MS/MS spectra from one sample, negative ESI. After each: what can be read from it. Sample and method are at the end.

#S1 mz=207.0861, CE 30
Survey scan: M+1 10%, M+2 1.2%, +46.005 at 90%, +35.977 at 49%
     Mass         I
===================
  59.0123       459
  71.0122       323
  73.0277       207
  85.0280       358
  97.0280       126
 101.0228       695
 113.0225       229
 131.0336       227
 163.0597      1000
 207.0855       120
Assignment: Assigned ions: 163.0597 C6H11O5-, 101.0228 C4H5O3-, 85.0280 C4H5O2-, 59.0123 C2H3O2-. C8H15O6-; most likely C8H16O6 as [M-H]-. No structure assigned. RT 3.2 min.
Possible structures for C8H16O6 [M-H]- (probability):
- 0.44 6-ethenoxyhexane-1,2,3,4,5-pentol, C=COCC(O)C(O)C(O)C(O)CO
- 0.04 CC1OCC(O)C(C(O)C(O)CO)O1
- 0.03 1-(1,3-dioxolan-2-yl)pentane-1,2,3,4-tetrol, CC(O)C(O)C(O)C(O)C1OCCO1
- 0.49 something else

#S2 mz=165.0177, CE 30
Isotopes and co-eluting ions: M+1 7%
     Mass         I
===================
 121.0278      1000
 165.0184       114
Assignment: C8H5O4-; most likely C8H6O4 as [M-H]-. No structure assigned. RT 1.9 min.
Possible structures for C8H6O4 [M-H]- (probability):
- 0.14 Piperonylic Acid, O=C(O)c1ccc2c(c1)OCO2
- 0.08 Terephthalic acid, O=C(O)c1ccc(C(=O)O)cc1
- 0.78 something else

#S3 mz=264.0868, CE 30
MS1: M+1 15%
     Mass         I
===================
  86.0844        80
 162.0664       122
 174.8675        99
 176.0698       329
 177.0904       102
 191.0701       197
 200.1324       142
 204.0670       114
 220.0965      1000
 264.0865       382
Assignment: Assigned ions: 220.0965 C12H14NO3-, 191.0701 C11H11O3-, 177.0904 C11H13O2-, 176.0698 C10H10NO2-. Composition C13H14NO5-; not identified further. RT 3.3 min.

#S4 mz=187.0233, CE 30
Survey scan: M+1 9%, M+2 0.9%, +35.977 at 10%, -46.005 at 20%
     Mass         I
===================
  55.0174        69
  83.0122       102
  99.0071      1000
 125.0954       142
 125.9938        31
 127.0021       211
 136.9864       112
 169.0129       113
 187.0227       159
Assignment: Peaks explained: 127.0021 C5H3O4-, 99.0071 C4H3O3-. Composition C7H7O6-; not identified further. RT 1.5 min.

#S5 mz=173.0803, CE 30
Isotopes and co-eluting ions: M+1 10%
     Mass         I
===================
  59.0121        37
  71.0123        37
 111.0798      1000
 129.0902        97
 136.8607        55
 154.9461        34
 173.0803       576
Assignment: Assigned ions: 129.0902 C7H13O2-, 111.0798 C7H11O-. Composition C8H13O4-; not identified further. RT 1.6 min.

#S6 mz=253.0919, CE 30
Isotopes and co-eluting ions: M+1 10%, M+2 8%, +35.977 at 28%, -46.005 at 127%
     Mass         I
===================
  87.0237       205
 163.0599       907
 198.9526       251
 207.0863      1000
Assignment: Main product ions: 207.0863 C8H15O6-, 163.0599 C6H11O5-. Composition C9H17O8-; not identified further. RT 3.1 min.

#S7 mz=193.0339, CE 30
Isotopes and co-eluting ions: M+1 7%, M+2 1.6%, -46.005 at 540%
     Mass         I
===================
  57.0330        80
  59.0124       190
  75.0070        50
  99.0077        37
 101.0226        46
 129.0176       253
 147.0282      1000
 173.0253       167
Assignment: Losses: CH2O2 (formic acid (or H2O + CO)) to 147.0282. Putatively Ribono-1,4-lactone (C5H8O5, [M+HCOO]-): O=C1OC(CO)C(O)C1O. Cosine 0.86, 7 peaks. RT 2.4 min.

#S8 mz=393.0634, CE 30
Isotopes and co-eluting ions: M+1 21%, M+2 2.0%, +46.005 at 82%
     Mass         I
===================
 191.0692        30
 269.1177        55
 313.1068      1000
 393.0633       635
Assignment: Peaks explained: 313.1068 C18H17O5-, 269.1177 C17H17O3-. C18H17O8S-; most likely C18H18O8S as [M-H]-. No structure assigned. RT 1.5 min.

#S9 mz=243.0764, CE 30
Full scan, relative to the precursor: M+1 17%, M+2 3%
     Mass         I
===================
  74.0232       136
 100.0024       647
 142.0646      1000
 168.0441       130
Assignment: Peaks explained: 168.0441 C11H6NO-, 142.0646 C10H8N-, 100.0024 C3H2NO3-, 74.0232 C2H4NO2-. Composition C13H11N2O3-; not identified further. RT 4.4 min.

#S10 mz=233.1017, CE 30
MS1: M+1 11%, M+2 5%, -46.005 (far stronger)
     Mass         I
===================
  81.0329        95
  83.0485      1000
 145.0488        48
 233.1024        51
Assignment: Assigned ions: 145.0488 C6H9O4-, 83.0485 C5H7O-, 81.0329 C5H5O-. Ion formula probably C10H17O6-. Class: Hydroxy acids and derivatives. RT 1.5 min.

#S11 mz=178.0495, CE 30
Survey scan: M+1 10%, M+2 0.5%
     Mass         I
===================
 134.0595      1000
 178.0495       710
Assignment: C9H8NO3-; most likely C9H9NO3 as [M-H]-. No structure assigned. RT 3.1 min.
Possible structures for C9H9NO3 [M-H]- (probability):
- 0.34 Hippuric acid, O=C(O)CNC(=O)c1ccccc1
- 0.13 4-Acetamidobenzoic acid, CC(=O)Nc1ccc(C(=O)O)cc1
- 0.53 something else

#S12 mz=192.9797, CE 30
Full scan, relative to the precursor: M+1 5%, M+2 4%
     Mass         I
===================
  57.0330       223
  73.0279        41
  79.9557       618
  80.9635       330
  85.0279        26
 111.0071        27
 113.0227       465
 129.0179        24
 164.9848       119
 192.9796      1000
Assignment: Fragment formulas: 164.9848 C4H5O5S-, 113.0227 C5H5O3-, 80.9635 HO3S-, 57.0330 C3H5O-. C5H5O6S-; most likely C5H6O6S as [M-H]-. No structure assigned. RT 1.5 min.

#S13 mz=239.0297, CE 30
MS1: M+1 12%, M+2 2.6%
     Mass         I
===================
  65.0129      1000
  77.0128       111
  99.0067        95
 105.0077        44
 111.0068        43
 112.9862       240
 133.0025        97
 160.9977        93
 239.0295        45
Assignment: Peaks explained: 112.9862 C4HO4-, 99.0067 C4H3O3-, 77.0128 C4HN2-, 65.0129 C3HN2-. C9H7N2O6-; most likely C9H8N2O6 as [M-H]-. No structure assigned. RT 1.8 min.

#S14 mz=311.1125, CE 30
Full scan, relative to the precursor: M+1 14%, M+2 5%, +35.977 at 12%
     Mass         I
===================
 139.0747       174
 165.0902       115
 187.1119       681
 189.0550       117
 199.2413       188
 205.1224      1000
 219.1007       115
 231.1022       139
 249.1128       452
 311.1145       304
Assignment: Peaks explained: 205.1224 C13H17O2-, 187.1119 C13H15O-. C15H19O7-; most likely C15H20O7 as [M-H]-. No structure assigned. RT 2.8 min.

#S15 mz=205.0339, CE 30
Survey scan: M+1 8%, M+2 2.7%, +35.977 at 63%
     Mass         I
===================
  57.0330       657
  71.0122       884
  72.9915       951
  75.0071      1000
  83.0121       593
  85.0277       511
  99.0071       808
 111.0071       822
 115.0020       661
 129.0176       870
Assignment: Fragments: 129.0176 C5H5O4-, 75.0071 C2H3O3-, 72.9915 C2HO3-, 71.0122 C3H3O2-. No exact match. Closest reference: Gluconic acid, O=C(O)C(O)C(O)C(O)C(O)CO ([M-H-H2O]- 177.0405), shifted by +27.9949 (+CO). Ion formula C7H9O7-. Treat the relationship as a lead only. RT 1.5 min.

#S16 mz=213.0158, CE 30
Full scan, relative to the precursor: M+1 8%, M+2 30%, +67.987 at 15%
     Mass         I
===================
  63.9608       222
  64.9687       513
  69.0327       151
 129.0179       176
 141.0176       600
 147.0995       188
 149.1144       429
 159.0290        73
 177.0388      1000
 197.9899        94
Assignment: Fragment formulas: 177.0388 C6H9O6-, 141.0176 C6H5O4-, 129.0179 C5H5O4-. Composition C6H10ClO6-; not identified further. RT 3.5 min.
Possible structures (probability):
- 0.08 Glucono-1,5-lactone, O=C1OC(CO)C(O)C(O)C1O as [M+Cl]-
- 0.07 1-chlorocyclohexane-1,2,3,4,5,6-hexol, OC1C(O)C(O)C(O)(Cl)C(O)C1O as [M-H]-
- 0.04 myo-inosose-5, O=C1C(O)C(O)C(O)C(O)C1O as [M+Cl]-
- 0.81 something else

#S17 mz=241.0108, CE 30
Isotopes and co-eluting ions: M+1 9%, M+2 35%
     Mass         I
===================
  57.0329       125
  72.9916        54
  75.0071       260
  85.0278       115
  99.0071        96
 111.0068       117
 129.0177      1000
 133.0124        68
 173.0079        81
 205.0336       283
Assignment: C7H10ClO7-; most likely C7H10O7 as [M+Cl]-. No structure assigned. This ion alone may not settle the call. RT 1.5 min.

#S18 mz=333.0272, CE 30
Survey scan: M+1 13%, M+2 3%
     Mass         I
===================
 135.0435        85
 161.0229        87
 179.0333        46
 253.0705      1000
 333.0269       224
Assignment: Fragments: 253.0705 C12H13O6-, 179.0333 C9H7O4-, 161.0229 C9H5O3-, 135.0435 C8H7O2-. C12H13O9S-; most likely C12H14O9S as [M-H]-. No structure assigned. RT 1.4 min.
Possible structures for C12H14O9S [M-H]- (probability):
- 0.07 O=C(C=Cc1ccc(O)c(O)c1)OCC(CO)OS(=O)(=O)O (in silico)
- 0.05 O=C(C=Cc1ccc(O)c(O)c1)OCC(O)COS(=O)(=O)O (in silico)
- 0.88 something else

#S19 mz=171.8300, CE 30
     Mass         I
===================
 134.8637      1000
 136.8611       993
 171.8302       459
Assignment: No annotation. RT 3.6 min.

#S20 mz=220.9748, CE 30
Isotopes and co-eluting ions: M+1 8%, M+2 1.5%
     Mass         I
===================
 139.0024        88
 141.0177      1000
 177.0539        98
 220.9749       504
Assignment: C6H5O7S-; most likely C6H6O7S as [M-H]-. No structure assigned. RT 2.9 min.
Possible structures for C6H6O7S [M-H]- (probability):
- 0.04 O=S(=O)(O)Oc1cc(O)c(O)c(O)c1 (in silico)
- 0.04 O=S(=O)(O)Oc1ccc(O)c(O)c1O (in silico)
- 0.03 (2,4,6-trihydroxyphenyl) hydrogen sulfate, O=S(=O)(O)Oc1c(O)cc(O)cc1O (in silico)
- 0.89 something else

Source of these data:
Species: Homo sapiens
MS platform: Thermo Q Exactive Plus Orbitrap
This injection: method: HILIC, negative mode; time: time point 4; material: jejunum lumen supernatant; factor: Time point 4
Title: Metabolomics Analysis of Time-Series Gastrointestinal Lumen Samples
